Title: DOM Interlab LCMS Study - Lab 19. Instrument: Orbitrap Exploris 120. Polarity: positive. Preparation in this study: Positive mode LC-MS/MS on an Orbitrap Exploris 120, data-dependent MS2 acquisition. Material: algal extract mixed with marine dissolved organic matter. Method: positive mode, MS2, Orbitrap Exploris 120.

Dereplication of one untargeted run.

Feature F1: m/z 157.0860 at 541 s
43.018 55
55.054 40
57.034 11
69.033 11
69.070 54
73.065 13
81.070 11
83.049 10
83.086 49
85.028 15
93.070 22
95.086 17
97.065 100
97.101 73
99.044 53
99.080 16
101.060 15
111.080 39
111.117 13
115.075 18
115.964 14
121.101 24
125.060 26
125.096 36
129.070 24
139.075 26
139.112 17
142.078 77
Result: Likely formula C8H12O3 ([M+H]+, ion C8H13O3+).
Fragment ions: 43.018 C2H3O+; 55.054 C4H7+; 57.034 C3H5O+; 69.033 C4H5O+; 69.070 C5H9+; 73.065 C4H9O+; 81.070 C6H9+; 83.049 C5H7O+; 83.086 C6H11+; 85.028 C4H5O2+; 93.070 C7H9+; 95.086 C7H11+; 97.065 C6H9O+; 99.044 C5H7O2+; 99.080 C6H11O+; 101.060 C5H9O2+; 111.080 C7H11O+; 115.075 C6H11O2+; 125.060 C7H9O2+; 139.075 C8H11O2+

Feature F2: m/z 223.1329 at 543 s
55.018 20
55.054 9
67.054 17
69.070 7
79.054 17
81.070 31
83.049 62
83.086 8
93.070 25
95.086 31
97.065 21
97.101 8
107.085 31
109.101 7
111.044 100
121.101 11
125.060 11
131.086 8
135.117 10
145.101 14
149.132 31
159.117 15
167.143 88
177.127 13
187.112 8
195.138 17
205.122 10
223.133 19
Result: The ion is C13H19O3+. Possibly formed in the source.
Fragment ions: 55.018 C3H3O+; 55.054 C4H7+; 67.054 C5H7+; 69.070 C5H9+; 79.054 C6H7+; 81.070 C6H9+; 83.049 C5H7O+; 83.086 C6H11+; 93.070 C7H9+; 95.086 C7H11+; 97.065 C6H9O+; 97.101 C7H13+; 107.085 C8H11+; 109.101 C8H13+; 111.044 C6H7O2+; 125.060 C7H9O2+; 131.086 C10H11+; 135.117 C10H15+; 145.101 C11H13+; 149.132 C11H17+; 159.117 C12H15+; 167.143 C11H19O+; 177.127 C12H17O+; 187.112 C13H15O+; 195.138 C12H19O2+; 205.122 C13H17O2+; 223.133 precursor

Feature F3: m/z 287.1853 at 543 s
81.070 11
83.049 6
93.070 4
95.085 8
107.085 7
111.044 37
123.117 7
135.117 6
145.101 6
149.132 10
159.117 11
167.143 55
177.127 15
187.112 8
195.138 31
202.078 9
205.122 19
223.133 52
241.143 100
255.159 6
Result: Likely formula C15H26O5 ([M+H]+, ion C15H27O5+).
Fragment ions: 81.070 C6H9+; 83.049 C5H7O+; 93.070 C7H9+; 95.085 C7H11+; 107.085 C8H11+; 111.044 C6H7O2+; 123.117 C9H15+; 135.117 C10H15+; 145.101 C11H13+; 149.132 C11H17+; 159.117 C12H15+; 167.143 C11H19O+; 177.127 C12H17O+; 187.112 C13H15O+; 195.138 C12H19O2+; 205.122 C13H17O2+; 223.133 C13H19O3+; 241.143 C13H21O4+; 255.159 C14H23O4+

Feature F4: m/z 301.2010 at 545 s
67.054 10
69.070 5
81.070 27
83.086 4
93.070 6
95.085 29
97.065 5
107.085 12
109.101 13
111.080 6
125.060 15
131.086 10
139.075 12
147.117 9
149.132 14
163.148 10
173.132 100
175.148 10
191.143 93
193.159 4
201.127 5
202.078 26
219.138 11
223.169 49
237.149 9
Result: Likely formula C16H28O5 ([M+H]+, ion C16H29O5+).
Fragment ions: 67.054 C5H7+; 69.070 C5H9+; 81.070 C6H9+; 83.086 C6H11+; 93.070 C7H9+; 95.085 C7H11+; 97.065 C6H9O+; 107.085 C8H11+; 109.101 C8H13+; 111.080 C7H11O+; 125.060 C7H9O2+; 131.086 C10H11+; 139.075 C8H11O2+; 147.117 C11H15+; 149.132 C11H17+; 163.148 C12H19+; 173.132 C13H17+; 175.148 C13H19+; 191.143 C13H19O+; 193.159 C13H21O+; 201.127 C14H17O+; 219.138 C14H19O2+; 223.169 C14H23O2+; 237.149 C14H21O3+

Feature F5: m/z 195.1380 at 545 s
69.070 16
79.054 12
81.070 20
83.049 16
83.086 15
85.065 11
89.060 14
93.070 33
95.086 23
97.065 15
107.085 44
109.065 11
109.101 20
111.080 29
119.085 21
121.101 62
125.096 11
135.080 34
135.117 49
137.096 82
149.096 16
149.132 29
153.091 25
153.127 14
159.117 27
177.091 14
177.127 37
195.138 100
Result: The ion is C12H19O2+. Possibly formed in the source.
Fragment ions: 69.070 C5H9+; 79.054 C6H7+; 81.070 C6H9+; 83.049 C5H7O+; 83.086 C6H11+; 85.065 C5H9O+; 93.070 C7H9+; 95.086 C7H11+; 97.065 C6H9O+; 107.085 C8H11+; 109.065 C7H9O+; 109.101 C8H13+; 111.080 C7H11O+; 119.085 C9H11+; 125.096 C8H13O+; 135.080 C9H11O+; 135.117 C10H15+; 137.096 C9H13O+; 149.096 C10H13O+; 149.132 C11H17+; 153.091 C9H13O2+; 153.127 C10H17O+; 159.117 C12H15+; 177.127 C12H17O+; 195.138 precursor

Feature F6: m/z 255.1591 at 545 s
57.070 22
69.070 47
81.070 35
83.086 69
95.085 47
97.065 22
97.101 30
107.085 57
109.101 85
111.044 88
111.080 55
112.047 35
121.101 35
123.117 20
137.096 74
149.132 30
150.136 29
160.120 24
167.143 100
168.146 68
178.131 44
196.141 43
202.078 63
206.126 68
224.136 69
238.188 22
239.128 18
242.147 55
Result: The ion is C14H23O4+. Possibly formed in the source.
Fragment ions: 57.070 C4H9+; 69.070 C5H9+; 81.070 C6H9+; 83.086 C6H11+; 95.085 C7H11+; 97.065 C6H9O+; 97.101 C7H13+; 107.085 C8H11+; 109.101 C8H13+; 111.044 C6H7O2+; 111.080 C7H11O+; 123.117 C9H15+; 137.096 C9H13O+; 149.132 C11H17+; 167.143 C11H19O+; 239.128 C13H19O4+

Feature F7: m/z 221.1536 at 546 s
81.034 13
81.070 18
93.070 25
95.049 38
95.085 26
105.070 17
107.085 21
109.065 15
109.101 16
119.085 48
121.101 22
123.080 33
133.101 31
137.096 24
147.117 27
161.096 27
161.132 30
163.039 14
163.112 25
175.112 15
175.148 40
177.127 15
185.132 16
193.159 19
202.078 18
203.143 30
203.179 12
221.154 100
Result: The ion is C14H21O2+.
Fragment ions: 81.034 C5H5O+; 81.070 C6H9+; 93.070 C7H9+; 95.049 C6H7O+; 95.085 C7H11+; 105.070 C8H9+; 107.085 C8H11+; 109.065 C7H9O+; 109.101 C8H13+; 119.085 C9H11+; 133.101 C10H13+; 137.096 C9H13O+; 147.117 C11H15+; 161.096 C11H13O+; 161.132 C12H17+; 163.112 C11H15O+; 175.112 C12H15O+; 175.148 C13H19+; 177.127 C12H17O+; 185.132 C14H17+; 193.159 C13H21O+; 203.143 C14H19O+; 221.154 precursor

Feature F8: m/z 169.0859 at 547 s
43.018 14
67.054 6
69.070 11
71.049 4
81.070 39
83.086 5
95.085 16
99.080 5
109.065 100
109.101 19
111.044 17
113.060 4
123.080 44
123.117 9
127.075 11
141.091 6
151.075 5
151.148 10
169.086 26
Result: The ion is C9H13O3+.
Fragment ions: 43.018 C2H3O+; 67.054 C5H7+; 69.070 C5H9+; 71.049 C4H7O+; 81.070 C6H9+; 83.086 C6H11+; 95.085 C7H11+; 99.080 C6H11O+; 109.065 C7H9O+; 111.044 C6H7O2+; 113.060 C6H9O2+; 127.075 C7H11O2+; 141.091 C8H13O2+; 151.075 C9H11O2+; 169.086 precursor
